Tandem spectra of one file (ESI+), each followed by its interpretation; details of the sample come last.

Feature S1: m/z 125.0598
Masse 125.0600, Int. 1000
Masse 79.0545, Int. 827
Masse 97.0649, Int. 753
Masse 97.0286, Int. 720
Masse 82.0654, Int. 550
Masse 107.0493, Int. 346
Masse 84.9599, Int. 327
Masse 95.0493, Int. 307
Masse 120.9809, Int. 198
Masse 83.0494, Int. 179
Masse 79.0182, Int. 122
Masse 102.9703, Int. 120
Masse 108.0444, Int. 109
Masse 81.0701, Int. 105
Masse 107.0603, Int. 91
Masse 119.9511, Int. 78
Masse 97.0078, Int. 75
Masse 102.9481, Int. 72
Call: Ion formula C7H9O2+; adduct and structure open. Confidence 1.00. RT = 0.7 min.
Peak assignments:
125.0600 C7H9O2+ precursor
107.0493 C7H7O+ (loss of H2O)
97.0649 C6H9O+ (loss of CO)
97.0286 C5H5O2+ (loss of C2H4)
95.0493 C6H7O+ (loss of CH2O)
83.0494 C5H7O+ (loss of C2H2O)
81.0701 C6H9+ (loss of CO2)
79.0545 C6H7+ (loss of CH2O2)
79.0182 C5H3O+ (loss of C2H6O)

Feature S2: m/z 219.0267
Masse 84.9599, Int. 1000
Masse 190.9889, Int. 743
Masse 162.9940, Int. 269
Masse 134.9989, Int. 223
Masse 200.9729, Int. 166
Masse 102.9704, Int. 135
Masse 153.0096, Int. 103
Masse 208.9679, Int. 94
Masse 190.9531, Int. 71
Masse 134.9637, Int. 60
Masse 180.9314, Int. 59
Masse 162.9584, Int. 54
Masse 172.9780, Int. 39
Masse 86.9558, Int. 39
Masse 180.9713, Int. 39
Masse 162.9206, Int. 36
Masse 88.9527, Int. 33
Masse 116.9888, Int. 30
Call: Not annotated. RT = 0.9 min

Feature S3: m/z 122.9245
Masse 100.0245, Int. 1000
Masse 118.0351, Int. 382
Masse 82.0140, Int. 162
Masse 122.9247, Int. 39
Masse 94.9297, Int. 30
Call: No confident match or formula. RT = 0.9 min

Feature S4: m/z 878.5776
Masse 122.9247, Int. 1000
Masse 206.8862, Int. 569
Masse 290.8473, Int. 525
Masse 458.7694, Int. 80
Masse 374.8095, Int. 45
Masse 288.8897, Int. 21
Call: Not annotated. RT = 1.0 min

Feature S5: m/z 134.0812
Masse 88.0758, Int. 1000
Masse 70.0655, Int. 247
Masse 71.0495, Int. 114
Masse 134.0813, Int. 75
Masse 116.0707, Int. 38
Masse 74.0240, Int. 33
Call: Likely formula C5H11NO3 ([M+H]+, ion C5H12NO3+). Class: Carboxylic acids and derivatives. Confidence 0.99. RT = 1.1 min.
Candidates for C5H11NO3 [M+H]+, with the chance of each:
2-amino-4-hydroxypentanoic acid, CC(O)CC(N)C(=O)O, p=0.14
CCC(O)C(N)C(=O)O, p=0.04
2-Amino-4-hydroxy-3-methylbutanoic acid, CC(CO)C(N)C(=O)O, p=0.04
NC(CCCO)C(=O)O, p=0.04
none of these, p=0.74
Peak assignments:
134.0813 C5H12NO3+ precursor
88.0758 C4H10NO+ (loss of CH2O2)
71.0495 C4H7O+ (loss of CH5NO2)
70.0655 C4H8N+ (loss of CH2O2 + H2O)

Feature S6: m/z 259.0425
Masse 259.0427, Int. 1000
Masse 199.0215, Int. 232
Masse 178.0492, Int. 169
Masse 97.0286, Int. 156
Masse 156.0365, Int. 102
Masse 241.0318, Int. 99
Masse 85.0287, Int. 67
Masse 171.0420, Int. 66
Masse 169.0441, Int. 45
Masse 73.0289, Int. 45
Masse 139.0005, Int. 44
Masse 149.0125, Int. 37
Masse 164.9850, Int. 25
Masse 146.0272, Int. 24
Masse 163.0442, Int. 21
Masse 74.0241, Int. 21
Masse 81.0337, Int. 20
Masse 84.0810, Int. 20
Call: Ion formula C8H12NaO8+; adduct and structure open. Confidence 0.93. RT = 1.4 min.
Peak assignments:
259.0427 C8H12NaO8+ precursor
241.0318 C8H10NaO7+ (loss of H2O)
199.0215 C6H8NaO6+ (loss of C2H4O2)
139.0005 C4H4NaO4+
97.0286 C5H5O2+
85.0287 C4H5O2+
81.0337 C5H5O+
73.0289 C3H5O2+

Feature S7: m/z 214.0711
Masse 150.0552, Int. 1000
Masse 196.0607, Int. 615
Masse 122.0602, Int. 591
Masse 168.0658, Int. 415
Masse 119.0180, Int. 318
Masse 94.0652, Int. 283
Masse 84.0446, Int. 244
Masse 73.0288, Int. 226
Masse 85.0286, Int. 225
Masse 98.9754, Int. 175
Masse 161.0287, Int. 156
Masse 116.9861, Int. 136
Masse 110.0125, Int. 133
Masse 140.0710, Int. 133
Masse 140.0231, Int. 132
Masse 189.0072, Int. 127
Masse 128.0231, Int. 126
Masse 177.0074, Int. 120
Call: Ion formula C9H12NO5+; adduct and structure open. Class: Carboxylic acids and derivatives. Confidence 1.00. RT = 1.5 min.
Peak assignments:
196.0607 C9H10NO4+ (loss of H2O)
168.0658 C8H10NO3+ (loss of CH2O2)
150.0552 C8H8NO2+ (loss of CH2O2 + H2O)
140.0710 C7H10NO2+ (loss of C2H2O3)
122.0602 C7H8NO+ (loss of C2H4O4)
94.0652 C6H8N+
85.0286 C4H5O2+
84.0446 C4H6NO+
73.0288 C3H5O2+

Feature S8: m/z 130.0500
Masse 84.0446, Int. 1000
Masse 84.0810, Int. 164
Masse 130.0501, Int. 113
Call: Ion formula C5H8NO3+; adduct and structure open. May be an in-source fragment. Confidence 1.00. RT = 1.5 min.
Peak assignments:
130.0501 C5H8NO3+ precursor
84.0446 C4H6NO+ (loss of CH2O2)

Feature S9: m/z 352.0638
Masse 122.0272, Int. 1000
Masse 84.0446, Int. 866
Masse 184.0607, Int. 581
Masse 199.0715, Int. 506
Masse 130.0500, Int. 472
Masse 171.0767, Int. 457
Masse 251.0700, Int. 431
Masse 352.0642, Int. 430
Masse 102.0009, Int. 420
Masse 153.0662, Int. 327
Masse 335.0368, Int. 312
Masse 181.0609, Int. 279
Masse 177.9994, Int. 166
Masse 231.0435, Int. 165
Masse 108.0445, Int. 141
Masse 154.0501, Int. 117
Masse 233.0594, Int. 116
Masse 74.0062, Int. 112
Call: Ion formula C11H18N3O6S2+; adduct and structure open. Class: Carboxylic acids and derivatives. Confidence 0.93. RT = 1.6 min.
Peak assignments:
352.0642 C11H18N3O6S2+ precursor
335.0368 C11H15N2O6S2+ (loss of NH3)
251.0700 C8H15N2O5S+
233.0594 C8H13N2O4S+
231.0435 C8H11N2O4S+
199.0715 C8H11N2O4+
184.0607 C8H10NO4+
181.0609 C8H9N2O3+
177.9994 C5H8NO2S2+
171.0767 C7H11N2O3+
154.0501 C7H8NO3+
153.0662 C7H9N2O2+
130.0500 C5H8NO3+
122.0272 C3H8NO2S+
108.0445 C6H6NO+
102.0009 C3H4NOS+
84.0446 C4H6NO+
74.0062 C2H4NS+

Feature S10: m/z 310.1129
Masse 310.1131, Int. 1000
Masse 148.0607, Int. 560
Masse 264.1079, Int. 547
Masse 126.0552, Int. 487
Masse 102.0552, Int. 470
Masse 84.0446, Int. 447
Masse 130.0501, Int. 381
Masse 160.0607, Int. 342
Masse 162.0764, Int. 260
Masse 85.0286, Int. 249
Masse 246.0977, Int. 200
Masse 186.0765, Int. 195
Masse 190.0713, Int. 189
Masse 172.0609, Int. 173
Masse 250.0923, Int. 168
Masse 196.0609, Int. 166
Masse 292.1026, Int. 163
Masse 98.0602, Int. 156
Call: Likely formula C11H19NO9 ([M+H]+, ion C11H20NO9+). Class: Carboxylic acids and derivatives. Confidence 0.76. RT = 1.7 min.
Candidates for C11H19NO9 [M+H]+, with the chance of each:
O=CC(NC(CCC(=O)O)C(=O)O)C(O)C(O)C(O)CO, p=0.11
none of these, p=0.89
Peak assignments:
310.1131 C11H20NO9+ precursor
292.1026 C11H18NO8+ (loss of H2O)
264.1079 C10H18NO7+ (loss of CH2O2)
250.0923 C9H16NO7+ (loss of C2H4O2)
246.0977 C10H16NO6+ (loss of CH2O2 + H2O)
196.0609 C9H10NO4+
190.0713 C7H12NO5+
186.0765 C8H12NO4+
172.0609 C7H10NO4+
162.0764 C6H12NO4+
160.0607 C6H10NO4+
148.0607 C5H10NO4+
130.0501 C5H8NO3+
126.0552 C6H8NO2+
102.0552 C4H8NO2+
98.0602 C5H8NO+
85.0286 C4H5O2+
84.0446 C4H6NO+

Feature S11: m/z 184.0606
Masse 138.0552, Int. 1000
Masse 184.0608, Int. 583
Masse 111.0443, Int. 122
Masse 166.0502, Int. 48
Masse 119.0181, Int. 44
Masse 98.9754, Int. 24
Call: Likely formula C8H9NO4 ([M+H]+, ion C8H10NO4+). Confidence 0.93. RT = 1.8 min.
Peak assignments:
184.0608 C8H10NO4+ precursor
166.0502 C8H8NO3+ (loss of H2O)
138.0552 C7H8NO2+ (loss of CH2O2)
111.0443 C6H7O2+ (loss of C2H3NO2)

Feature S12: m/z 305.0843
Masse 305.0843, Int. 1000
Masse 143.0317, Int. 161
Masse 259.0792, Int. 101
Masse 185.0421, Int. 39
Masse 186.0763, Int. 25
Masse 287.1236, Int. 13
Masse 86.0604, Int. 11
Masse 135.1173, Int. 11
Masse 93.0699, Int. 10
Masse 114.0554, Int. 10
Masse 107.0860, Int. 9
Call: Likely formula C10H18O9 ([M+Na]+, ion C10H18NaO9+). Confidence 0.97. RT = 1.8 min.
Candidates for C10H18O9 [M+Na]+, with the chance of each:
O=C(O)C(O)CCOC1OC(CO)C(O)C(O)C1O (in silico), p=0.13
CC(O)(COC1OC(CO)C(O)C(O)C1O)C(=O)O, p=0.04
none of these, p=0.83
Peak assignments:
305.0843 C10H18NaO9+ precursor
259.0792 C9H16NaO7+ (loss of CH2O2)
185.0421 C6H10NaO5+
143.0317 C4H8NaO4+
107.0860 C8H11+
93.0699 C7H9+

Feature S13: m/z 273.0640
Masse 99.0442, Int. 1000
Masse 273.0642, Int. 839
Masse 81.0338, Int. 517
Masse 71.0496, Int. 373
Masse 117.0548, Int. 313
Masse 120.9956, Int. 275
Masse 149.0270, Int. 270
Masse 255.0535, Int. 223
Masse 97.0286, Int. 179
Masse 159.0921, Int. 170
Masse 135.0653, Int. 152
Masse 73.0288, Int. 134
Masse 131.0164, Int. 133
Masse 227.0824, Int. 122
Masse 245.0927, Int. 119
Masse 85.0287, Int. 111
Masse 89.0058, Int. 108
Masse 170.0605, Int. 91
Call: Likely formula C8H16O8S ([M+H]+, ion C8H17O8S+). Class: Organooxygen compounds. Confidence 0.92. RT = 1.9 min.
Candidates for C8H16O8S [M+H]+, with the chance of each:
O=C(O)C(O)CS(=O)CC(O)C(O)C(O)CO (in silico), p=0.17
none of these, p=0.83
Peak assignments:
273.0642 C8H17O8S+ precursor
255.0535 C8H15O7S+ (loss of H2O)
149.0270 C5H9O3S+
135.0653 C5H11O4+
131.0164 C5H7O2S+
120.9956 C3H5O3S+
117.0548 C5H9O3+
99.0442 C5H7O2+
97.0286 C5H5O2+
89.0058 C3H5OS+
85.0287 C4H5O2+
81.0338 C5H5O+
73.0288 C3H5O2+
71.0496 C4H7O+

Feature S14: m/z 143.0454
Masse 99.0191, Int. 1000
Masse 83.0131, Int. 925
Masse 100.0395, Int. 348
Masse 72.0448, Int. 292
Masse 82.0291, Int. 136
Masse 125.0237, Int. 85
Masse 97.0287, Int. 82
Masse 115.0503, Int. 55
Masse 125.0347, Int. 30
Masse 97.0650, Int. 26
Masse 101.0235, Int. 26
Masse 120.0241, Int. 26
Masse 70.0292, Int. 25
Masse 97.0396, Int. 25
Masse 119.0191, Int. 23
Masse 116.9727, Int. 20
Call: Ion formula C5H7N2O3+; adduct and structure open. May be an in-source fragment. Confidence 1.00. RT = 2.2 min.
Peak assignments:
115.0503 C4H7N2O2+ (loss of CO)
100.0395 C4H6NO2+ (loss of HNCO)
99.0191 C3H3N2O2+ (loss of C2H4O)
83.0131 C4H3O2+ (loss of CH4N2O)
82.0291 C4H4NO+ (loss of CH3NO2)
72.0448 C3H6NO+ (loss of C2HNO2)

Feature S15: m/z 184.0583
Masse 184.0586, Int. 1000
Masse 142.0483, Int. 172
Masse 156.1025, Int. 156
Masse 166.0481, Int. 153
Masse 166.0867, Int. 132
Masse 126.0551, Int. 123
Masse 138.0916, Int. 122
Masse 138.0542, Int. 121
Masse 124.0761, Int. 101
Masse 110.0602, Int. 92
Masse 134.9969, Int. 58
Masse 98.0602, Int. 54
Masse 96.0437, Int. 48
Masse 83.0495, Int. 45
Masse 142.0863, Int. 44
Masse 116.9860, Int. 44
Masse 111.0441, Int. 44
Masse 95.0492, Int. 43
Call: Likely formula C6H11NO4 ([M+Na]+, ion C6H11NNaO4+). Confidence 0.97. RT = 2.3 min.
Peak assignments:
184.0586 C6H11NNaO4+ precursor
166.0481 C6H9NNaO3+ (loss of H2O)
142.0483 C4H9NNaO3+ (loss of C2H2O)
126.0551 C6H8NO2+ (loss of H3NaO2)
111.0441 C6H7O2+ (loss of H4NNaO2)
110.0602 C6H8NO+ (loss of H3NaO3)
98.0602 C5H8NO+ (loss of CH3NaO3)
96.0437 C5H6NO+ (loss of CH5NaO3)
95.0492 C6H7O+ (loss of H4NNaO3)
83.0495 C5H7O+

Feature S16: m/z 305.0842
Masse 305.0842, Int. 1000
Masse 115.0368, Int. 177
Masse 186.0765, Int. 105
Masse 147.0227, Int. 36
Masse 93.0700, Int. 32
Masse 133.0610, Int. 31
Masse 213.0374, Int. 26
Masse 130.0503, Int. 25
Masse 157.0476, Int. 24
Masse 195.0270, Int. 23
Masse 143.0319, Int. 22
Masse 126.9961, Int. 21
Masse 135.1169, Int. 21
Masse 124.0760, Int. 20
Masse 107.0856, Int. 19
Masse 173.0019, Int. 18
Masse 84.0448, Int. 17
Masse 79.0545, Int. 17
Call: Likely formula C10H18O9 ([M+Na]+, ion C10H18NaO9+). Confidence 0.96. RT = 2.4 min.
Peak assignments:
305.0842 C10H18NaO9+ precursor
213.0374 C7H10NaO6+ (loss of C3H8O3)
157.0476 C5H10NaO4+
143.0319 C4H8NaO4+
115.0368 C3H8NaO3+
107.0856 C8H11+
93.0700 C7H9+
79.0545 C6H7+

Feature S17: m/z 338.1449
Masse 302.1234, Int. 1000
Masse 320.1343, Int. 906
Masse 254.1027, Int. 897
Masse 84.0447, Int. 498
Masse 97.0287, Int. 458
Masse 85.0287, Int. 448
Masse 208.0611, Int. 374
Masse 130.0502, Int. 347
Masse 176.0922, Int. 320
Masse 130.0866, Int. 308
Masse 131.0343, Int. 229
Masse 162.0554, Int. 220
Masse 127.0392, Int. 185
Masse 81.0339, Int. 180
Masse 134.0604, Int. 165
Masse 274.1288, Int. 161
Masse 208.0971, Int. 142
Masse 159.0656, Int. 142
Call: Likely formula C13H23NO9 ([M+H]+, ion C13H24NO9+). Class: Carboxylic acids and derivatives. Confidence 0.99. RT = 2.5 min.
Candidates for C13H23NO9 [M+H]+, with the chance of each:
CCOC(=O)CCC(NCC(=O)C(O)C(O)C(O)CO)C(=O)O (in silico), p=0.15
none of these, p=0.85
Peak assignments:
320.1343 C13H22NO8+ (loss of H2O)
302.1234 C13H20NO7+ (loss of 2 H2O)
274.1288 C12H20NO6+ (loss of CH2O2 + H2O)
254.1027 C12H16NO5+ (loss of CH8O4)
208.0971 C11H14NO3+
208.0611 C10H10NO4+
176.0922 C7H14NO4+
162.0554 C9H8NO2+
159.0656 C7H11O4+
134.0604 C8H8NO+
131.0343 C5H7O4+
130.0866 C6H12NO2+
130.0502 C5H8NO3+
127.0392 C6H7O3+
97.0287 C5H5O2+
85.0287 C4H5O2+
84.0447 C4H6NO+
81.0339 C5H5O+

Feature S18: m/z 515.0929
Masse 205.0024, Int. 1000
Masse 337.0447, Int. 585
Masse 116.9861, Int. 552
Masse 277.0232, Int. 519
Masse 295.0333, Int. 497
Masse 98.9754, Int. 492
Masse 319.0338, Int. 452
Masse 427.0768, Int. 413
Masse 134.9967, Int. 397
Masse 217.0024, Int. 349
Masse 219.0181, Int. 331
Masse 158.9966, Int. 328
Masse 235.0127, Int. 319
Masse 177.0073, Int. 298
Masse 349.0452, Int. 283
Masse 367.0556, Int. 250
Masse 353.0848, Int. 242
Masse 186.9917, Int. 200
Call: Unknown. RT = 2.6 min

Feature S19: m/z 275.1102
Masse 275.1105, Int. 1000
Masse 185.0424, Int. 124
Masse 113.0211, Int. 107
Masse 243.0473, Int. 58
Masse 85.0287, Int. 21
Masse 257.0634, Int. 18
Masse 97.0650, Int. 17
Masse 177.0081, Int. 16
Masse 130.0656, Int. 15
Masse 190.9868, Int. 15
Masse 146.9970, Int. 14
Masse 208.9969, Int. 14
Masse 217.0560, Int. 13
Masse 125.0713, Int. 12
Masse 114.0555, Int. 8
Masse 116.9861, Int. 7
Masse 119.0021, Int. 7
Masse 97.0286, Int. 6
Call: Likely formula C10H20O7 ([M+Na]+, ion C10H20NaO7+). Another ion of the same compound would help confirm this. Confidence 0.92. RT = 2.6 min.
Peak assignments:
275.1105 C10H20NaO7+ precursor
185.0424 C6H10NaO5+ (loss of C4H10O2)
113.0211 C3H6NaO3+
97.0650 C6H9O+
97.0286 C5H5O2+
85.0287 C4H5O2+

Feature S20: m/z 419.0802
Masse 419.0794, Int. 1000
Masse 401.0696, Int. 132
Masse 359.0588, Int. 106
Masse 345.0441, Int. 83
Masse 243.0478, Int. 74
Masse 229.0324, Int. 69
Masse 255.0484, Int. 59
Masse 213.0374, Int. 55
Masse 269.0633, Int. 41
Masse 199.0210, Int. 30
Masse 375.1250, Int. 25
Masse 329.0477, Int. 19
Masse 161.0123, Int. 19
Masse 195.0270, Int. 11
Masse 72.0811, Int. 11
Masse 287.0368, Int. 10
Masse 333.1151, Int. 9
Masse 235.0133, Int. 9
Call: Likely formula C14H20O13 ([M+Na]+, ion C14H20NaO13+). Confidence 0.92. RT = 3.1 min.
Peak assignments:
419.0794 C14H20NaO13+ precursor
401.0696 C14H18NaO12+ (loss of H2O)
359.0588 C12H16NaO11+ (loss of C2H4O2)
329.0477 C11H14NaO10+ (loss of C3H6O3)
287.0368 C9H12NaO9+
269.0633 C10H14NaO7+
255.0484 C9H12NaO7+
243.0478 C8H12NaO7+
229.0324 C7H10NaO7+
213.0374 C7H10NaO6+
199.0210 C6H8NaO6+
195.0270 C7H8NaO5+

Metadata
Study organism: Solanum lycopersicum
MS platform: Q Exactive
Extract: methanol-water (1:1)
Method: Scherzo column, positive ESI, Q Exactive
Material: soil
Data set: Tomato Endophyte Positive Mode
MassIVE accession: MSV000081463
